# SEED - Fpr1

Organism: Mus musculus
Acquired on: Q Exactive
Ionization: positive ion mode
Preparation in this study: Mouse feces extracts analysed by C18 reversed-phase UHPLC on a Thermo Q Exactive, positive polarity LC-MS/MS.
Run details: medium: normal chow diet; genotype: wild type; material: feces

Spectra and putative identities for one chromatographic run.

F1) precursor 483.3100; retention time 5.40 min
159.1169 100 C12H15+
175.1484 43 C13H19+
95.0856 40 C7H11+
437.3064 38
119.0855 37 C9H11+
187.1485 33 C14H19+
185.1326 32 C14H17+
121.1011 30 C9H13+
161.1324 30 C12H17+
147.1169 29 C11H15+
217.1580 28 C15H21O+
173.1327 27 C13H17+
145.1014 26 C11H13+
199.1485 26 C15H19+
149.0961 26 C10H13O+
465.3001 25
107.0858 25 C8H11+
231.1380 24
203.1432 24 C14H19O+
109.1013 23 C8H13+
157.1015 22 C12H13+
133.1012 22 C10H13+
183.1164 20
81.0699 17 C6H9+
105.0698 16 C8H9+
135.1167 16 C10H15+
171.1170 15 C13H15+
233.1533 15
419.2951 15
189.1272 15
201.1638 14 C15H21+
201.1272 13
93.0697 13 C7H9+
483.3093 11 C30H43O5+ precursor
83.0491 11 C5H7O+
131.0853 11 C10H11+
Annotation: Level 3: related to the [M+H]+ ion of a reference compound, C#CCOC(=O)C1(C)CCC2(C)CCC3(C)C(=C2C1)CC(=O)C1C2(C)CCC(OC(C)=O)C(C)(C)C2CCC13C, with -C5H8 (-68.0626 Da). That gives C30H42O5 ([M+H]+). The link is tentative.

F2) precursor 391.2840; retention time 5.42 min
309.2571 100 C23H33+ (loss of CH6O4)
355.2634 59 C24H35O2+ (loss of 2 H2O)
145.1013 51 C11H13+
373.2741 24 C24H37O3+ (loss of H2O)
337.2524 23 C24H33O+ (loss of 3 H2O)
149.1326 19 C11H17+
215.1797 13 C16H23+
199.1481 12 C15H19+
310.2605 12
147.1169 10 C11H15+
201.1638 10 C15H21+
213.1638 9 C16H21+
319.2418 8 C24H31+ (loss of H8O4)
107.0855 8 C8H11+
159.1169 8 C12H15+
356.2668 7
81.0701 7 C6H9+
109.1013 7 C8H13+
161.1326 7 C12H17+
95.0855 7 C7H11+
245.1535 6 C16H21O2+
227.1794 6 C17H23+
121.1011 6 C9H13+
133.1012 6 C10H13+
119.0855 5 C9H11+
163.1482 5 C12H19+
135.1168 5 C10H15+
105.0699 5 C8H9+
93.0699 5 C7H9+
149.0234 4
255.1743 4
227.1439 4
131.0856 4 C10H11+
187.1482 4 C14H19+
173.1326 4 C13H17+
185.1327 3 C14H17+
Annotation: Level 2: 12-Ketolithocholic acid | C24H38O4 | [M+H]+ | CC(CCC(=O)O)C1CCC2C3CCC4CC(O)CCC4(C)C3CC(=O)C12C. (Steroids and steroid derivatives)

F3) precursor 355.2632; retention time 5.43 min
309.2571 100 C23H33+ (loss of CH2O2)
355.2636 82 C24H35O2+ precursor
145.1014 58 C11H13+
149.1328 20 C11H17+
337.2528 15 C24H33O+ (loss of H2O)
310.2608 15
308.8990 9
95.0854 9 C7H11+
81.0700 8 C6H9+
199.1483 8 C15H19+
213.1642 8 C16H21+
147.1167 8 C11H15+
159.1170 7 C12H15+
121.1011 7 C9H13+
107.0854 7 C8H11+
227.1801 6 C17H23+
245.1529 6 C16H21O2+
161.1322 6 C12H17+
259.1691 6 C17H23O2+ (loss of C7H12)
109.1009 5 C8H13+
133.1012 5 C10H13+
119.0856 5 C9H11+
215.1794 3
185.1329 3
135.1168 3
69.0702 3
201.1632 3
123.1169 3
93.0700 3
67.0546 2
83.0857 2
163.1484 2
227.1422 2
105.0695 2
Annotation: Ion formula C24H35O2+; adduct and structure open. Likely class: Steroids and steroid derivatives. May be an in-source fragment. Confidence 1.00.

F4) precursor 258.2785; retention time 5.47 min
240.2686 100 C16H34N+ (loss of H2O)
83.0857 36 C6H11+
69.0702 32 C5H9+
258.2791 31 C16H36NO+ precursor
97.1011 31 C7H13+
111.1171 13 C8H15+
55.0548 13 C4H7+
57.0703 11 C4H9+
241.2716 7
71.0858 6 C5H11+
85.1013 5 C6H13+
140.0687 5
74.9170 3
203.1236 3
95.0853 3
98.8572 3
Annotation: Likely formula C16H35NO ([M+H]+, ion C16H36NO+). Confidence 0.98.
Structure candidates for C16H35NO [M+H]+, most likely first: 1-aminohexadecan-2-ol, CCCCCCCCCCCCCCC(O)CN 0.22 | CCCCCCCCCCCCC(O)CCCN (in silico) 0.03 | not listed 0.75

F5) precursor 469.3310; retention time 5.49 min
95.0856 100 C7H11+
191.1795 87 C14H23+
187.1483 69 C14H19+
203.1796 59 C15H23+
121.1012 58 C9H13+
109.1013 57 C8H13+
135.1168 53 C10H15+
173.1327 51 C13H17+
233.1537 50 C15H21O2+
161.1326 46 C12H17+
149.1326 46 C11H17+
107.0856 45 C8H11+
147.1169 45 C11H15+
119.0855 44 C9H11+
159.1170 43 C12H15+
469.3326 38 C30H45O4+ precursor
133.1012 36 C10H13+
189.1640 36 C14H21+
81.0700 34 C6H9+
149.0962 29 C10H13O+
123.1169 29 C9H15+
217.1953 25 C16H25+
105.0699 23 C8H9+
175.1481 23 C13H19+
423.3263 22 C29H43O2+ (loss of CH2O2)
163.1483 22 C12H19+
185.1326 21 C14H17+
93.0699 21 C7H9+
219.1383 21 C14H19O2+
201.1637 20 C15H21+
451.3210 19 C30H43O3+ (loss of H2O)
145.1013 19 C11H13+
111.0806 18 C7H11O+
177.1639 17 C13H21+
231.1379 17 C15H19O2+
205.1951 17 C15H25+
Annotation: Ion formula C30H45O4+; adduct and structure open. Likely class: Prenol lipids. Confidence 1.00.

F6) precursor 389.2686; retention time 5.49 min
325.2524 100 C23H33O+ (loss of CH2O2 + H2O)
147.1169 70 C11H15+
371.2585 56 C24H35O3+ (loss of H2O)
145.1013 26 C11H13+
353.2479 26 C24H33O2+ (loss of 2 H2O)
307.2415 16 C23H31+ (loss of CH6O4)
335.2366 14 C24H31O+ (loss of 3 H2O)
326.2560 13
199.1480 12 C15H19+
213.1639 10 C16H21+
165.1275 9 C11H17O+
161.1327 8 C12H17+
211.1486 8 C16H19+
372.2626 7
133.1013 7 C10H13+
159.1170 7 C12H15+
119.0857 7 C9H11+
197.1323 6 C15H17+
107.0854 5 C8H11+
105.0701 5 C8H9+
95.0856 5 C7H11+
243.1387 5 C16H19O2+
229.1593 5 C16H21O+
354.2510 4
148.1205 4
81.0700 4 C6H9+
121.1012 4 C9H13+
231.1746 4 C16H23O+
109.1015 4
185.1325 4
157.1019 3
173.1322 3
201.1637 3
317.2261 3
131.0855 3
93.0699 3
Annotation: Ion formula C24H37O4+; adduct and structure open. Likely class: Steroids and steroid derivatives. Confidence 1.00.

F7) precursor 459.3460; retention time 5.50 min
119.0856 100 C9H11+
135.0805 25 C9H11O+
177.1642 10 C13H21+
107.0858 7 C8H11+
95.0855 5 C7H11+
109.1013 4
69.0337 4
121.1010 3
129.0545 3
415.2113 3
123.0804 3
133.1013 2
93.0701 2
147.1171 2
149.1323 2
175.1483 2
161.1326 2
Annotation: Ion formula C29H47O4+; adduct and structure open. Confidence 1.00.

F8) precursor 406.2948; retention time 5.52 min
371.2585 100 C24H35O3+ (loss of H2O + NH3)
325.2525 67 C23H33O+ (loss of CH7NO3)
147.1170 28 C11H15+
353.2481 17 C24H33O2+ (loss of 2 H2O + NH3)
389.2714 16
145.1014 11 C11H13+
372.2601 9
335.2370 8 C24H31O+ (loss of H9NO3)
307.2423 8 C23H31+ (loss of CH9NO4)
81.0701 5 C6H9+
326.2565 4
199.1482 3
105.0693 3
213.1640 3
159.1170 3
354.2483 3
121.1006 3
211.1474 3
229.1584 2
161.1319 2
107.0855 2
Annotation: Ion formula C24H40NO4+; adduct and structure open. Likely class: Steroids and steroid derivatives. Confidence 1.00.

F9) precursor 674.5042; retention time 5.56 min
59.0496 100 C3H7O+
117.0910 42 C6H13O2+
175.1330 14 C9H19O3+
233.1744 6 C12H25O4+
57.0339 6 C3H5O+
115.0754 5 C6H11O2+
447.3472 2
Annotation: Best structure, with high confidence: PPG (11), CC(O)COC(C)COC(C)COC(C)COC(C)COC(C)COC(C)COC(C)COC(C)COC(C)COC(C)CO (C33H68O12, [M+NH4]+). Likely class: Organooxygen compounds. Confidence 0.94.
Structure candidates for C33H68O12 [M+NH4]+, most likely first: PPG (11), CC(O)COC(C)COC(C)COC(C)COC(C)COC(C)COC(C)COC(C)COC(C)COC(C)COC(C)CO 0.94 | not listed 0.06

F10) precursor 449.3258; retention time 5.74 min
271.2054 100 C19H27O+
289.2156 93 C19H29O2+
253.1949 36
431.3166 25 C27H43O4+ (loss of H2O)
449.3279 21 C27H45O5+ precursor
145.1012 14 C11H13+
290.2189 13
272.2075 13
147.1167 9 C11H15+
373.2738 8 C24H37O3+ (loss of C3H8O2)
85.0648 7 C5H9O+
159.1172 7 C12H15+
113.0595 6 C6H9O2+
157.1009 6 C12H13+
81.0702 4
171.1165 3
121.1006 3
143.1064 3
107.0854 3
254.1974 2
95.0856 2
432.3192 2
173.1327 2
289.2486 2
109.1012 2
119.0854 2
93.0696 2
Annotation: Ion formula C27H45O5+; adduct and structure open. Likely class: Steroids and steroid derivatives. Confidence 1.00.

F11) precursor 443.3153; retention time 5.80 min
95.0856 100 C7H11+
149.0961 90 C10H13O+
121.1012 79 C9H13+
177.1641 78 C13H21+
425.3462 66
189.1637 66 C14H21+
109.1014 64 C8H13+
119.0856 61 C9H11+
107.0855 61 C8H11+
135.1168 57 C10H15+
149.1324 57 C11H17+
175.1481 54 C13H19+
81.0699 52 C6H9+
133.1013 51 C10H13+
147.1170 50 C11H15+
161.1326 43 C12H17+
187.1484 42 C14H19+
163.1483 40 C12H19+
203.1797 39 C15H23+
173.1326 39 C13H17+
159.1169 30 C12H15+
231.1744 29 C16H23O+
111.0804 29 C7H11O+
145.1010 27 C11H13+
397.3105 27 C27H41O2+ (loss of CH2O2)
93.0698 24 C7H9+
232.9275 24
199.1473 20 C15H19+
201.1641 14 C15H21+
217.1587 14 C15H21O+
249.1861 13
123.0802 13 C8H11O+
407.3316 12
171.1165 12 C13H15+
131.0852 12 C10H11+
379.2991 12 C27H39O+ (loss of CH2O2 + H2O)
Annotation: Ion formula C28H43O4+; adduct and structure open. Confidence 0.92.

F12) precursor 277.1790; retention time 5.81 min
137.0598 100 C8H9O2+
111.0441 12 C6H7O2+
81.0701 12 C6H9+
277.1792 11 C17H25O3+ precursor
231.1737 7 C16H23O+ (loss of CH2O2)
161.0960 6 C11H13O+
109.0646 6 C7H9O+
175.1117 5 C12H15O+
135.1170 5 C10H15+
138.0628 5
203.1797 5 C15H23+ (loss of C2H2O3)
87.0440 5 C4H7O2+
172.0965 4
249.1852 4 C16H25O2+ (loss of CO)
121.1013 4 C9H13+
107.0855 4 C8H11+
125.0596 4
95.0855 4
79.0544 4
93.0698 4
109.1012 4
119.0854 3
69.0702 3
147.1166 2
Annotation: Ion formula C17H25O3+; adduct and structure open. Confidence 1.00.

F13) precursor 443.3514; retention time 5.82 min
95.0856 100 C7H11+
121.1012 86 C9H13+
177.1638 82 C13H21+
425.3416 81 C29H45O2+ (loss of H2O)
149.1326 62 C11H17+
133.1012 56 C10H13+
189.1639 55 C14H21+
109.1013 53 C8H13+
107.0855 51 C8H11+
119.0856 43 C9H11+
175.1481 41 C13H19+
135.1169 40 C10H15+
147.1168 39 C11H15+
81.0700 39 C6H9+
203.1791 37 C15H23+
173.1325 37 C13H17+
249.1848 32 C16H25O2+
161.1324 32 C12H17+
187.1481 31 C14H19+
93.0699 29 C7H9+
111.0803 29 C7H11O+
159.1170 29 C12H15+
163.1482 28 C12H19+
443.3517 26 C29H47O3+ precursor
407.3317 23
105.0700 22 C8H9+
413.3413 22
231.1740 21 C16H23O+
123.1167 21 C9H15+
123.0804 21 C8H11O+
145.1015 20 C11H13+
426.3470 19
201.1640 19 C15H21+
395.3312 17
109.0647 16 C7H9O+
217.1587 15 C15H21O+
Annotation: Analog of Soyaspongenol C (CC1(C)C=CC2(C)CCC3(C)C(=CCC4C5(C)CCC(O)C(C)(CO)C5CCC43C)C2C1); mass difference +1.9793, +O -CH2. Likely C29H46O3, observed as [M+H]+. The link is tentative.

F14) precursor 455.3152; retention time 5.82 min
123.0805 100 C8H11O+
111.0805 67 C7H11O+
391.3002 28 C28H39O+ (loss of CH2O2 + H2O)
187.1482 26 C14H19+
119.0856 20 C9H11+
145.1013 14 C11H13+
133.1013 14 C10H13+
95.0856 14 C7H11+
191.1431 14 C13H19O+
121.1012 13 C9H13+
437.3043 13 C29H41O3+ (loss of H2O)
107.0856 13 C8H11+
173.1325 12 C13H17+
201.1638 11 C15H21+
185.1324 11 C14H17+
159.1172 11 C12H15+
161.1325 11 C12H17+
455.3153 10 C29H43O4+ precursor
179.1432 10 C12H19O+
189.1637 10 C14H21+
147.1166 10 C11H15+
393.3151 9 C28H41O+ (loss of CH2O3)
205.1590 9 C14H21O+
97.0650 9 C6H9O+
409.3104 9 C28H41O2+ (loss of CH2O2)
135.1169 9 C10H15+
175.1484 8 C13H19+
109.1012 8 C8H13+
163.1487 8 C12H19+
137.0964 7 C9H13O+
199.1475 7 C15H19+
81.0701 6 C6H9+
135.0804 6 C9H11O+
93.0700 6 C7H9+
189.1274 6 C13H17O+
177.1639 6 C13H21+
Annotation: Likely formula C29H42O4 ([M+H]+, ion C29H43O4+). Confidence 0.73.

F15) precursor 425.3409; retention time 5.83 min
95.0855 100 C7H11+
177.1641 65 C13H21+
133.1012 64 C10H13+
121.1012 62 C9H13+
149.1326 61 C11H17+
189.1642 60 C14H21+
109.1014 50 C8H13+
107.0858 48 C8H11+
425.3432 48 C29H45O2+ precursor
161.1326 42 C12H17+
135.1167 40 C10H15+
119.0855 40 C9H11+
159.1166 39 C12H15+
147.1171 38 C11H15+
203.1798 37 C15H23+
249.1846 36 C16H25O2+
175.1485 35 C13H19+
81.0699 31 C6H9+
407.3326 28
123.1166 26 C9H15+
145.1013 26 C11H13+
163.1479 24 C12H19+
149.0962 23 C10H13O+
187.1479 23 C14H19+
90.9767 22
105.0699 21 C8H9+
201.1634 20 C15H21+
231.1738 19
93.0699 19 C7H9+
173.1327 19 C13H17+
191.1792 19
221.1539 16 C14H21O2+
217.1587 16 C15H21O+
189.1273 15
199.1480 15 C15H19+
111.0806 15 C7H11O+
Annotation: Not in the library, but it fragments like a known compound (CC(=CCCC(C)C1CCC2(C)C3=CCC4C(C)(C)C(=O)CCC4(C)C3CCC12C)C(=O)O) offset by -30.0106 = -CH2O. Likely C29H44O2, observed as [M+H]+. The link is tentative. May be an in-source fragment of F13.

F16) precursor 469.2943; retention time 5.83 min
191.1430 100 C13H19O+
111.0805 89 C7H11O+
423.2896 76 C28H39O3+ (loss of CH2O2)
123.0805 74 C8H11O+
189.1274 54 C13H17O+
203.1431 30 C14H19O+
161.1326 28 C12H17+
173.1326 27 C13H17+
405.2792 27 C28H37O2+ (loss of CH2O2 + H2O)
215.1434 23 C15H19O+
161.0961 23 C11H13O+
187.1482 22 C14H19+
121.1011 22 C9H13+
159.1169 21 C12H15+
163.1117 20 C11H15O+
469.2937 19 C29H41O5+ precursor
217.1587 19 C15H21O+
107.0855 17 C8H11+
233.1538 16 C15H21O2+
205.1587 16 C14H21O+
119.0856 15 C9H11+
145.1013 14 C11H13+
105.0699 14 C8H9+
175.1480 13 C13H19+
377.2856 13
95.0855 13 C7H11+
177.1275 13 C12H17O+
133.1012 13 C10H13+
147.1168 12 C11H15+
135.0805 12 C9H11O+
199.1481 11 C15H19+
424.2916 10
171.1164 10 C13H15+
135.1168 9 C10H15+
97.0648 9 C6H9O+
121.0648 9 C8H9O+
Annotation: Ion formula C29H41O5+; adduct and structure open. Confidence 0.99.

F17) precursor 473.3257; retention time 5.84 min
177.1638 100 C13H21+
409.3095 92 C28H41O2+ (loss of CH2O2 + H2O)
121.1011 71 C9H13+
189.1637 56 C14H21+
95.0855 54 C7H11+
193.1589 52 C13H21O+
175.1483 51 C13H19+
173.1325 47 C13H17+
149.1326 47 C11H17+
119.0858 42 C9H11+
161.1324 39 C12H17+
147.1167 38 C11H15+
203.1794 38 C15H23+
133.1013 37 C10H13+
187.1478 36 C14H19+
107.0855 34 C8H11+
391.2997 34 C28H39O+ (loss of CH6O4)
427.3194 31
191.1427 31 C13H19O+
109.1010 30 C8H13+
381.3163 30
163.1483 29 C12H19+
111.0802 29 C7H11O+
81.0701 27 C6H9+
135.1167 26 C10H15+
233.1538 22 C15H21O2+
159.1167 22 C12H15+
93.0699 21 C7H9+
145.1012 18 C11H13+
105.0698 18 C8H9+
410.3134 16
205.1225 15
201.1638 13 C15H21+
215.1431 13 C15H19O+
123.1166 13 C9H15+
185.1327 13 C14H17+
Annotation: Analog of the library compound (C=C(C)C1CCC2(C(=O)O)CCC3(C)C(CCC4C5(C)CCC(=O)C(C)(C)C5C(O)CC43C)C12); mass difference +1.9793, +O -CH2. Formula C29H44O5, [M+H]+. The scaffold is a hypothesis.

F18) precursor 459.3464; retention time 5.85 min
233.1537 100 C15H21O2+
187.1482 96 C14H19+
177.1639 87 C13H21+
95.0856 53 C7H11+
173.1326 48 C13H17+
201.1638 47 C15H21+
189.1638 45 C14H21+
119.0856 45 C9H11+
175.1484 42 C13H19+
121.1012 40 C9H13+
247.1694 37 C16H23O2+
161.1327 36 C12H17+
145.1013 35 C11H13+
107.0856 33 C8H11+
147.1169 33 C11H15+
109.1013 31 C8H13+
203.1795 26 C15H23+
133.1012 26 C10H13+
149.1327 26 C11H17+
423.3254 25 C29H43O2+ (loss of 2 H2O)
81.0700 24 C6H9+
159.1170 24 C12H15+
135.1168 22 C10H15+
163.1481 20 C12H19+
219.1379 19 C14H19O2+
441.3370 16 C29H45O3+ (loss of H2O)
185.1327 15 C14H17+
221.1539 15 C14H21O2+
395.3318 14 C28H43O+ (loss of CH2O2 + H2O)
105.0701 13 C8H9+
413.3427 12 C28H45O2+ (loss of CH2O2)
93.0699 12 C7H9+
123.1169 12 C9H15+
205.1588 12 C14H21O+
229.1951 11 C17H25+
215.1790 10 C16H23+
Annotation: Likely formula C29H46O4 ([M+H]+, ion C29H47O4+). Likely class: Prenol lipids. Confidence 0.98.
